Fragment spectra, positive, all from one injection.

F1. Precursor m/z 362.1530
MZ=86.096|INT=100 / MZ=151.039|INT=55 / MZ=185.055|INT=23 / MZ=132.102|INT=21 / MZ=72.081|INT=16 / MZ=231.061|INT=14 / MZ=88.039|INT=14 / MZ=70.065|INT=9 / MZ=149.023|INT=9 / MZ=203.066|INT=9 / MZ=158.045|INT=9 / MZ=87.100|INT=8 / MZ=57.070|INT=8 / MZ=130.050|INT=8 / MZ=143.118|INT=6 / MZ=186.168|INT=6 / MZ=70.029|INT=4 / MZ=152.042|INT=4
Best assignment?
C14H24N3O8+; most likely C14H23N3O8 as [M+H]+. No structure assigned. Retention 49 s.
Chance of each structure for C14H23N3O8 [M+H]+: Asp-Asp-Ile, CCC(C)C(NC(=O)C(CC(=O)O)NC(=O)C(N)CC(=O)O)C(=O)O, p=0.31; Asp-Asp-Leu, CC(C)CC(NC(=O)C(CC(=O)O)NC(=O)C(N)CC(=O)O)C(=O)O, p=0.12; none of these, p=0.57

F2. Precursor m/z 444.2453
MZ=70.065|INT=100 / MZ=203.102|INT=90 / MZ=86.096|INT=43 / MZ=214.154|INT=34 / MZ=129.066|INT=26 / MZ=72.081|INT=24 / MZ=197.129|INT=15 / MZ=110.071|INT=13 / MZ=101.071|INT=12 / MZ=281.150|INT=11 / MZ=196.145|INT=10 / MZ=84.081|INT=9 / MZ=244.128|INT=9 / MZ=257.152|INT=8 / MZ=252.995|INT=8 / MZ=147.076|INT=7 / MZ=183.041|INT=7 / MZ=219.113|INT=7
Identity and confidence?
C19H34N5O7+; most likely C19H33N5O7 as [M+H]+. No structure assigned. Likely class: Polypeptides. Retention 56 s.

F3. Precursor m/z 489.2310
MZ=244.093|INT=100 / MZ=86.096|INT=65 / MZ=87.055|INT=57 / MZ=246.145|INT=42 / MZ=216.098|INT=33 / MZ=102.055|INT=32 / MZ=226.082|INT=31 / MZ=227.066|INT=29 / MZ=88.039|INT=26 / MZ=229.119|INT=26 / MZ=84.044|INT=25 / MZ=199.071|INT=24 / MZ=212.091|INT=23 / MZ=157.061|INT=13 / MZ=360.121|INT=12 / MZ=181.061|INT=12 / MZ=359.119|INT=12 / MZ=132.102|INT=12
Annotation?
C19H33N6O9+; most likely C19H32N6O9 as [M+H]+. No structure assigned. Likely class: Polypeptides. Retention 58 s.
Chance of each structure for C19H32N6O9 [M+H]+: CCC(C)C(NC(=O)C(CC(N)=O)NC(=O)C(CCC(=O)O)NC(=O)C(N)CC(N)=O)C(=O)O, p=0.10; CC(C)CC(NC(=O)C(CC(N)=O)NC(=O)C(CCC(=O)O)NC(=O)C(N)CC(N)=O)C(=O)O (in silico), p=0.08; none of these, p=0.82

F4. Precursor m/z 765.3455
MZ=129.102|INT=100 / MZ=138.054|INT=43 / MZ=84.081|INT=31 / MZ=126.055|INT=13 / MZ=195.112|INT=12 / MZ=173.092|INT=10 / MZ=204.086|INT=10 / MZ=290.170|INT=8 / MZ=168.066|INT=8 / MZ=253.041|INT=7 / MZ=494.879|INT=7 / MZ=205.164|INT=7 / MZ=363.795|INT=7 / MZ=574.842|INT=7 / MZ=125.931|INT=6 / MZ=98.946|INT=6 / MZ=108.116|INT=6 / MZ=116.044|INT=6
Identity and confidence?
C31H53N6O16+; most likely C31H52N6O16 as [M+H]+. No structure assigned. Likely class: Carboxylic acids and derivatives. Retention 59 s.
Chance of each structure for C31H52N6O16 [M+H]+: CC(=O)NC1C(O)OC(CO)C(O)C1OC(C)C(=O)NC(C)C(=O)NC(CCC(=O)NC(CCCCN)C(=O)NC(C)C(=O)OC(C)C(=O)O)C(=O)O (in silico), p=0.17; none of these, p=0.83

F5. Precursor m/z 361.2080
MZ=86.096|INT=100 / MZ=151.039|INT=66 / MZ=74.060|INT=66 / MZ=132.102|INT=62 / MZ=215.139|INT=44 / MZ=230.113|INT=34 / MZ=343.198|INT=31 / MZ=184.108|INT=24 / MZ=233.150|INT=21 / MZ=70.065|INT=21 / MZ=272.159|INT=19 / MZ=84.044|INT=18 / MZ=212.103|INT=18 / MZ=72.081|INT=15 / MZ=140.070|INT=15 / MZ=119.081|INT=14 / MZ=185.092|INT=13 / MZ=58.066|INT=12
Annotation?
C15H29N4O6+; most likely C15H28N4O6 as [M+H]+. No structure assigned. Retention 59 s.

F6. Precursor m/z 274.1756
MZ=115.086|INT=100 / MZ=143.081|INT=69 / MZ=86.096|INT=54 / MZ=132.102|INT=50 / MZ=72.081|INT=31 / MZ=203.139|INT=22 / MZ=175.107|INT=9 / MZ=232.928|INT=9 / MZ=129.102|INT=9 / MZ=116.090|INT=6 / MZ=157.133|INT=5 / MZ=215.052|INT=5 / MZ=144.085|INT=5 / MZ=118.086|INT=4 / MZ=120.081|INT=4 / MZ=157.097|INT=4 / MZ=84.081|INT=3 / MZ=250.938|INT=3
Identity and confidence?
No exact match. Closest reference: Ala-Ala-Ala, CC(N)C(=O)NC(C)C(=O)NC(C)C(=O)O ([M+H]+ 232.1292), shifted by +42.0470 (+C3H6). That gives C12H23N3O4 ([M+H]+). The scaffold is a hypothesis. Retention 62 s.

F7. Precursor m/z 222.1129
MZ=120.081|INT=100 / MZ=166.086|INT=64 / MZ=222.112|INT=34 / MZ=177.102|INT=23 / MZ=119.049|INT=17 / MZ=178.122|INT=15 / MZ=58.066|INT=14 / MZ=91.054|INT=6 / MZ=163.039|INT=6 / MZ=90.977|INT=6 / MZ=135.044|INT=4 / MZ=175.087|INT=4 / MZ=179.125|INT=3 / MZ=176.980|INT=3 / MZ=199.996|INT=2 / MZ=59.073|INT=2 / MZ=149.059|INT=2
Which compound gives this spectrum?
C12H15NO3, [M+H]+, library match (level 2). SMILES CCC(=O)NC(Cc1ccccc1)C(=O)O. Retention 62 s.

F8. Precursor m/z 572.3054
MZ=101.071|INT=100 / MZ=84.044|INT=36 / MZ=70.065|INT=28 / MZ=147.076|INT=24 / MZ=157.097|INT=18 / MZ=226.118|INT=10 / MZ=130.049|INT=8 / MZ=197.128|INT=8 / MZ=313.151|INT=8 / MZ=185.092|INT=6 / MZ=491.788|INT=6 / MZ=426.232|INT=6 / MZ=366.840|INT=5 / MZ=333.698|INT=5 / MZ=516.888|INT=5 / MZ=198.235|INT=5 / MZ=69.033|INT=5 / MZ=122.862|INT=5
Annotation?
C24H42N7O9+; most likely C24H41N7O9 as [M+H]+. No structure assigned. Likely class: Polypeptides. Retention 64 s.

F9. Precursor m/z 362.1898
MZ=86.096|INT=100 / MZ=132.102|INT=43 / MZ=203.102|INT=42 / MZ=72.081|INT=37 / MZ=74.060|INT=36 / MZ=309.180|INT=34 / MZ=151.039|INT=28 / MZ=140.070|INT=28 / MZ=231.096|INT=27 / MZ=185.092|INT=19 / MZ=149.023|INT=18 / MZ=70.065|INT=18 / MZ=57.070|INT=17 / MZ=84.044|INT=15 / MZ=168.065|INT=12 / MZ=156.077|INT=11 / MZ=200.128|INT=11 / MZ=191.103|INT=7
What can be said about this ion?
C15H28N3O7+; most likely C15H27N3O7 as [M+H]+. No structure assigned. Retention 67 s.

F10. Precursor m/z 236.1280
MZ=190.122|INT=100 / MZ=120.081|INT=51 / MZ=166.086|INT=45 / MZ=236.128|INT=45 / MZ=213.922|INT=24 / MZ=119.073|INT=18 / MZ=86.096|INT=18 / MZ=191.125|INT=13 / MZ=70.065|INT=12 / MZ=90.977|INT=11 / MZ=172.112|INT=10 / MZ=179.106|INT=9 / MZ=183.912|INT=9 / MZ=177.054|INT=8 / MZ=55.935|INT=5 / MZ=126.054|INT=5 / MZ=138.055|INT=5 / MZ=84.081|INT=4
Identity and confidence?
C13H18NO3+; most likely C13H17NO3 as [M+H]+. No structure assigned. Likely class: Carboxylic acids and derivatives. Retention 68 s.
Chance of each structure for C13H17NO3 [M+H]+: 2-(2-methylpropanoylamino)-3-phenylpropanoic acid, CC(C)C(=O)NC(Cc1ccccc1)C(=O)O, p=0.08; CC(=O)C(C)NC(Cc1ccccc1)C(=O)O (in silico), p=0.06; Phe-C4:0, CCCC(=O)NC(Cc1ccccc1)C(=O)O, p=0.05; none of these, p=0.81

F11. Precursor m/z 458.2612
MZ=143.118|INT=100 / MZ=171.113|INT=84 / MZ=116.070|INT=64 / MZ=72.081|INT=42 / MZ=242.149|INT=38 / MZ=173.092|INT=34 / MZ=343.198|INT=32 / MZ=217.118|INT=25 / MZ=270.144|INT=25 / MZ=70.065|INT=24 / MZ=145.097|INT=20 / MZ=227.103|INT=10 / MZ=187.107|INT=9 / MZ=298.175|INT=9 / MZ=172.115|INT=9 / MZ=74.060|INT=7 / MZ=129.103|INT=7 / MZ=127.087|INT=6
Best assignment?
C20H36N5O7+; most likely C20H35N5O7 as [M+H]+. No structure assigned. Retention 74 s.

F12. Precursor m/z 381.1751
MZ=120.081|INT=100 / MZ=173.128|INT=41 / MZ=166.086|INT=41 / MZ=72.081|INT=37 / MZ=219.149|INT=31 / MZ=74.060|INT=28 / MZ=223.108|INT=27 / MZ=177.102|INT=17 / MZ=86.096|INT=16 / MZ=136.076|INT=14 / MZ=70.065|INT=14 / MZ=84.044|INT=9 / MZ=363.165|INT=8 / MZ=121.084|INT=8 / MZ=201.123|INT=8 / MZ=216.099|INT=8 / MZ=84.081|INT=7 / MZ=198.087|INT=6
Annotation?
C17H25N4O6+; most likely C17H24N4O6 as [M+H]+. No structure assigned. Likely class: Polypeptides. Retention 75 s.

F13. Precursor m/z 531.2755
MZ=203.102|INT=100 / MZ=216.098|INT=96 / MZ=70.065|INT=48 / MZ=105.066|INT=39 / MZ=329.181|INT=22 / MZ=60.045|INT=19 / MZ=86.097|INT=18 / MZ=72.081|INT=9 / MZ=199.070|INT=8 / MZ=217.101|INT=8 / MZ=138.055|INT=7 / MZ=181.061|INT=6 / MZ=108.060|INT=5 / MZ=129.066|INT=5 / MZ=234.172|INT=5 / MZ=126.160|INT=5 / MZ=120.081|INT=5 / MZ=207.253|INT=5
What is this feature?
C22H39N6O9+; most likely C22H38N6O9 as [M+H]+. No structure assigned. Likely class: Polypeptides. Retention 75 s.

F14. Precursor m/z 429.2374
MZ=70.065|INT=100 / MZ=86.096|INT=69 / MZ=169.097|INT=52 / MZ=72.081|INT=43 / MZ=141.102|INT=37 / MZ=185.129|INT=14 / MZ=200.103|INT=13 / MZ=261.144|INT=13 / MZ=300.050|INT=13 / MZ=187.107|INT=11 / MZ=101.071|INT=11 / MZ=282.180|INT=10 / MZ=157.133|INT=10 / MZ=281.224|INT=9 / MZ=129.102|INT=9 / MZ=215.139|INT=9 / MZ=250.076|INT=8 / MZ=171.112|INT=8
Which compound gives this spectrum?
C19H33N4O7+; most likely C19H32N4O7 as [M+H]+. No structure assigned. Likely class: Polypeptides. Retention 76 s.
Chance of each structure for C19H32N4O7 [M+H]+: CC(C)CC(NC(=O)C(C)NC(=O)C1CCCN1)C(=O)NC(CCC(=O)O)C(=O)O (in silico), p=0.13; CCC(C)C(NC(=O)C(C)NC(=O)C1CCCN1)C(=O)NC(CCC(=O)O)C(=O)O (in silico), p=0.05; none of these, p=0.82

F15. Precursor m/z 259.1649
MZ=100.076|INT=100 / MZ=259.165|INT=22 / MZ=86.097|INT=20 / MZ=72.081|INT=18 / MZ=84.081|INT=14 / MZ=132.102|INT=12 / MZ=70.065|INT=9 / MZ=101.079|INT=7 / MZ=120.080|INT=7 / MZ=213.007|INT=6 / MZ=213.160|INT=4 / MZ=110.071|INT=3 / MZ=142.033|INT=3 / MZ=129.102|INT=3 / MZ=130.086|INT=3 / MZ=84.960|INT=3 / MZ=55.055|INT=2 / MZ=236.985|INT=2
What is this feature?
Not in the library, but it fragments like Pro-ile (CCC(C)C(NC(=O)C1CCCN1)C(=O)O) offset by +30.0106 = +CH2O. That gives C12H22N2O4 ([M+H]+). The formula is firmer than the structure. Retention 78 s.

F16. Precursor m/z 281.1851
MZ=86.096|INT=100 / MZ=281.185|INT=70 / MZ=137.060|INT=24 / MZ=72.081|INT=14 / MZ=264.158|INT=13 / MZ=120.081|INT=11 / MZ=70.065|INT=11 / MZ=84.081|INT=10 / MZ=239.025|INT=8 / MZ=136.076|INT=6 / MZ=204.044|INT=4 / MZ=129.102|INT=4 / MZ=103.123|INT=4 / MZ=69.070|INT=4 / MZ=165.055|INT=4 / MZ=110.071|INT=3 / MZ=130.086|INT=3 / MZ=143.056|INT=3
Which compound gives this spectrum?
C15H25N2O3+; most likely C15H24N2O3 as [M+H]+. No structure assigned. Retention 80 s.
Chance of each structure for C15H24N2O3 [M+H]+: COc1cc(CCC(=O)NCCCCCN)ccc1O (in silico), p=0.19; none of these, p=0.81

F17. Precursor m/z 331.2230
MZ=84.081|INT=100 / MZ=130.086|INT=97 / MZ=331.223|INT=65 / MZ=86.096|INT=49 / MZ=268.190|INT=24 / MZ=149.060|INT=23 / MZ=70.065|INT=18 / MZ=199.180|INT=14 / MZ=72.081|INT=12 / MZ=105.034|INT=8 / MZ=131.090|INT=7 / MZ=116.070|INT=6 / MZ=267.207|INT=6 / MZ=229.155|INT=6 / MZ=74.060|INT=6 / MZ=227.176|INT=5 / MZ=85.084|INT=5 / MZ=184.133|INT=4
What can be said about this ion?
C16H31N2O5+; most likely C16H30N2O5 as [M+H]+. No structure assigned. Likely class: Carboxylic acids and derivatives. Retention 82 s.
Chance of each structure for C16H30N2O5 [M+H]+: NC(CCCCNC(=O)CCCCCCCCC(=O)O)C(=O)O (in silico), p=0.12; NCCCCC(NC(=O)CCCCCCCCC(=O)O)C(=O)O (in silico), p=0.07; none of these, p=0.81

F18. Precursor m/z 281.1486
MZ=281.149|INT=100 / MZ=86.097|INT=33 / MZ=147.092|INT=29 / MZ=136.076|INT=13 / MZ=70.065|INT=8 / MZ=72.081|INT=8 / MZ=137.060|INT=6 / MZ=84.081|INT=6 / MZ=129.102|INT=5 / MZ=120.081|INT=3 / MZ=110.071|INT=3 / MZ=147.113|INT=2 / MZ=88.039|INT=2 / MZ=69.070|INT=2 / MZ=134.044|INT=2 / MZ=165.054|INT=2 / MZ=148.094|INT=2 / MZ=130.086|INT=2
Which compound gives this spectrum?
Ion formula C14H21N2O4+; adduct and structure open. Retention 83 s.

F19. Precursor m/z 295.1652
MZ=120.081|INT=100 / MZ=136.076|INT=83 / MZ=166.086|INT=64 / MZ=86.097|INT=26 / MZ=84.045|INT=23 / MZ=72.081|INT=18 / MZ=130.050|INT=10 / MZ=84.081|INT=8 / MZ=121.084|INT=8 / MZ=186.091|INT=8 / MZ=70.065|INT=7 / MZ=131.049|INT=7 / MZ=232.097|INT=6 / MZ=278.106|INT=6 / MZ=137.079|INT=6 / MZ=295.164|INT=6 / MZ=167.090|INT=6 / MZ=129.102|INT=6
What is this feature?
Level 3: C15H22N2O4 | [M+H]+ | H-Tyr-Leu-OH or isomer | CC(C)CC(NC(=O)C(N)Cc1ccc(O)cc1)C(=O)O. (Carboxylic acids and derivatives). Retention 92 s.

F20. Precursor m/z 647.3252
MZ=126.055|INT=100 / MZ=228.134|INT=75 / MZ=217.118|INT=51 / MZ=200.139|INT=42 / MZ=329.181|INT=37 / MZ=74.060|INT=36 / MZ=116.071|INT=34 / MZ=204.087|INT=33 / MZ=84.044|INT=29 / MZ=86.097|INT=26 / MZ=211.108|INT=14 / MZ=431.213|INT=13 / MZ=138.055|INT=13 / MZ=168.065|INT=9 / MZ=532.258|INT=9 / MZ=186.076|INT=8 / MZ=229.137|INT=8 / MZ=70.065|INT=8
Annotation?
C27H47N6O12+; most likely C27H46N6O12 as [M+H]+. No structure assigned. Likely class: Carboxylic acids and derivatives. Retention 94 s.
Chance of each structure for C27H46N6O12 [M+H]+: CC(=O)NC1C(NC(=O)CC(N)C(=O)NC(CC(C)C)C(=O)NC(C(=O)N2CCCC2C(=O)O)C(C)O)OC(CO)C(O)C1O (in silico), p=0.09; CC(=O)NC1C(OC(C)C(NC(=O)C(CC(C)C)NC(=O)C(N)CC(N)=O)C(=O)N2CCCC2C(=O)O)OC(CO)C(O)C1O (in silico), p=0.03; none of these, p=0.88

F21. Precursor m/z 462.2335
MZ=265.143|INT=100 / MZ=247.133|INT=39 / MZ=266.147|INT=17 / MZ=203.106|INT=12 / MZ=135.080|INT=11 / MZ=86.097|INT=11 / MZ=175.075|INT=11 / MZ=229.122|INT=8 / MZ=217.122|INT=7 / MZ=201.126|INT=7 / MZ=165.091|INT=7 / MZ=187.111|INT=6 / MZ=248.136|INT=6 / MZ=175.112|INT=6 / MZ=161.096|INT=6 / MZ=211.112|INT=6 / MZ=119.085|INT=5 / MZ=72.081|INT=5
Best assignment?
C21H36NO10+; most likely C21H32O10 as [M+NH4]+. No structure assigned. Likely class: Prenol lipids. Retention 95 s.
Chance of each structure for C21H32O10 [M+NH4]+: dihydrophaseic acid 4-O-glucoside, CC(C=CC1(O)C2(C)COC1(C)CC(OC1OC(CO)C(O)C(O)C1O)C2)=CC(=O)O, p=0.28; CC1C2(OC3OC(CO)C(O)C(O)C3O)CC34CC(=O)OC3(CC(O)C4C)C1(C)CO2, p=0.05; none of these, p=0.67

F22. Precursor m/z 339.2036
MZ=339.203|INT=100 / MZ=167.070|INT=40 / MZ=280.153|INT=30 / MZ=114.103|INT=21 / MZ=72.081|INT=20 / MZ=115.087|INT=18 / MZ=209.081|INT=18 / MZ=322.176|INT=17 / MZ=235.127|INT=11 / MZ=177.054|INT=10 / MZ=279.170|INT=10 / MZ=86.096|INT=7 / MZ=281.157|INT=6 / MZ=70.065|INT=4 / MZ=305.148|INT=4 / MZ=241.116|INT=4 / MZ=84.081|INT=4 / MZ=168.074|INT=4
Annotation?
C16H27N4O4+; most likely C16H26N4O4 as [M+H]+. No structure assigned. Retention 99 s.
Chance of each structure for C16H26N4O4 [M+H]+: COc1cc(CCC(=O)NCCCCN=C(N)N)cc(OC)c1O (in silico), p=0.12; none of these, p=0.88

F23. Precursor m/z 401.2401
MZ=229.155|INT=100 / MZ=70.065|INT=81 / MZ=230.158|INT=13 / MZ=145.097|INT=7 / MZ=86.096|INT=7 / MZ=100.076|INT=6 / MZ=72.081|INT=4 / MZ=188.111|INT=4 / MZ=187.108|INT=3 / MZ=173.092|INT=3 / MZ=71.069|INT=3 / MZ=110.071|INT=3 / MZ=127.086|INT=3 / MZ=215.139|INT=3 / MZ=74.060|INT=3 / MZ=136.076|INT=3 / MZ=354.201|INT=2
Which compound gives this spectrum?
C18H33N4O6+; most likely C18H32N4O6 as [M+H]+. No structure assigned. Retention 100 s.

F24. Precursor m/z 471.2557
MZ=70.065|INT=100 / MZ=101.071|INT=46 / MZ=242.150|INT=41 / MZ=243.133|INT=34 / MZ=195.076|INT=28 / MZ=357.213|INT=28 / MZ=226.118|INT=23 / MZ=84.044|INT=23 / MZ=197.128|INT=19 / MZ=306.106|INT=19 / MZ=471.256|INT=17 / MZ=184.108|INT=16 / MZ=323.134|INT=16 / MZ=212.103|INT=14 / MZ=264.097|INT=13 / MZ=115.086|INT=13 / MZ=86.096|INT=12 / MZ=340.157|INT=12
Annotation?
C20H35N6O7+; most likely C20H34N6O7 as [M+H]+. No structure assigned. Retention 101 s.
Chance of each structure for C20H34N6O7 [M+H]+: CC(C)CC(NC(=O)C(CCC(N)=O)NC(=O)C1CCCN1C(=O)C(N)CC(N)=O)C(=O)O (in silico), p=0.09; CCC(C)C(NC(=O)C(CCC(N)=O)NC(=O)C1CCCN1C(=O)C(N)CC(N)=O)C(=O)O (in silico), p=0.04; none of these, p=0.87

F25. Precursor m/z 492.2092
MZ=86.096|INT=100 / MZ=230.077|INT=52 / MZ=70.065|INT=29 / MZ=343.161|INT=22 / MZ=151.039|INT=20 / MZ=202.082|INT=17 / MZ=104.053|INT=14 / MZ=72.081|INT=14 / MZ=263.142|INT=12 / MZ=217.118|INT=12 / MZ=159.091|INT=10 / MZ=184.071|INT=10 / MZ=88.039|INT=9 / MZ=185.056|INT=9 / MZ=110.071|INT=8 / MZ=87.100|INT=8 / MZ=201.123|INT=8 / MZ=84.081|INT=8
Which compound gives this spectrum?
C19H34N5O8S+; most likely C19H33N5O8S as [M+H]+. No structure assigned. Likely class: Polypeptides. Retention 107 s.
Chance of each structure for C19H33N5O8S [M+H]+: CCC(C)C(NC(=O)C(CC(=O)O)NC(=O)C(N)CC(N)=O)C(=O)NC(CCSC)C(=O)O (in silico), p=0.08; CCC(C)C(NC(=O)C(CC(N)=O)NC(=O)C(N)CC(=O)O)C(=O)NC(CCSC)C(=O)O (in silico), p=0.03; none of these, p=0.89

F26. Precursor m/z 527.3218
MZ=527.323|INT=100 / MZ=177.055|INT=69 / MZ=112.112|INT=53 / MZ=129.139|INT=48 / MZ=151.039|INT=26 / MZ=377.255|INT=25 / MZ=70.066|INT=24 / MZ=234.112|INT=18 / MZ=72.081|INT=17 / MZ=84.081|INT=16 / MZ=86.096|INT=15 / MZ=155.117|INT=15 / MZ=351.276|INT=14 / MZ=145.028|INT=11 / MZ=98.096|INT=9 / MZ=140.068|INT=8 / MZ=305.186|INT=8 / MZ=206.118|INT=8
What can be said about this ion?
C29H43N4O5+; most likely C29H42N4O5 as [M+H]+. No structure assigned. Retention 109 s.

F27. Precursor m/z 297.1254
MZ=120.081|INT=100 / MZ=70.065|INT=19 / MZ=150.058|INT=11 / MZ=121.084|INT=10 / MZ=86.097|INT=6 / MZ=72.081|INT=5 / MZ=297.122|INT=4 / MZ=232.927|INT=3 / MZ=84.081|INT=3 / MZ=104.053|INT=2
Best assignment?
Neutral formula C14H20N2O3S ([M+H]+); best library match H-Phe-Met-OH, SMILES CSCCC(NC(=O)C(N)Cc1ccccc1)C(=O)O. (Organic acids and derivatives / Carboxylic acids and derivatives). Retention 110 s.

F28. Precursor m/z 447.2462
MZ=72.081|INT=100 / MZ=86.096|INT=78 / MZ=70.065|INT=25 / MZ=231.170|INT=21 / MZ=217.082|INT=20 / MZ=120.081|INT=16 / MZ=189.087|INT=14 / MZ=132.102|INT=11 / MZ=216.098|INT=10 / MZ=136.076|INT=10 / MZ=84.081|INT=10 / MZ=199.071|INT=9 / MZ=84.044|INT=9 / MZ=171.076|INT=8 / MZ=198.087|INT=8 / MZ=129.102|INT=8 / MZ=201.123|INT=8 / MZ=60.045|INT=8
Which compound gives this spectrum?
C19H35N4O8+; most likely C19H34N4O8 as [M+H]+. No structure assigned. Retention 115 s.

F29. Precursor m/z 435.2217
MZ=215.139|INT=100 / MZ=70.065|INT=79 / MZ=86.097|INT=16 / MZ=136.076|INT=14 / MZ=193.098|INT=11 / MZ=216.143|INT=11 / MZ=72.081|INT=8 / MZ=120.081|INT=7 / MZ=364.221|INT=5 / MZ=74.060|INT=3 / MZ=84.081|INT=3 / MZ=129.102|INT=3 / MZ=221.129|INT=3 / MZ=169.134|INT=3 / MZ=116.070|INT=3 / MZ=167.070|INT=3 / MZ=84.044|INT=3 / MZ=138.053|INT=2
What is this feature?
C21H31N4O6+; most likely C21H30N4O6 as [M+H]+. No structure assigned. Likely class: Polypeptides. Retention 116 s.
Chance of each structure for C21H30N4O6 [M+H]+: CC(C)C(NC(=O)C1CCCN1C(=O)C(Cc1ccc(O)cc1)NC(=O)CN)C(=O)O (in silico), p=0.21; none of these, p=0.79

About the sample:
Sample origin: Mus musculus
Mass spectrometer: Q Exactive
Method: C18 UHPLC, Q Exactive, positive mode
Strain: C57BL/6N
Material: feces
Data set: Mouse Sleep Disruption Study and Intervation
Tags: Sleep Disruption
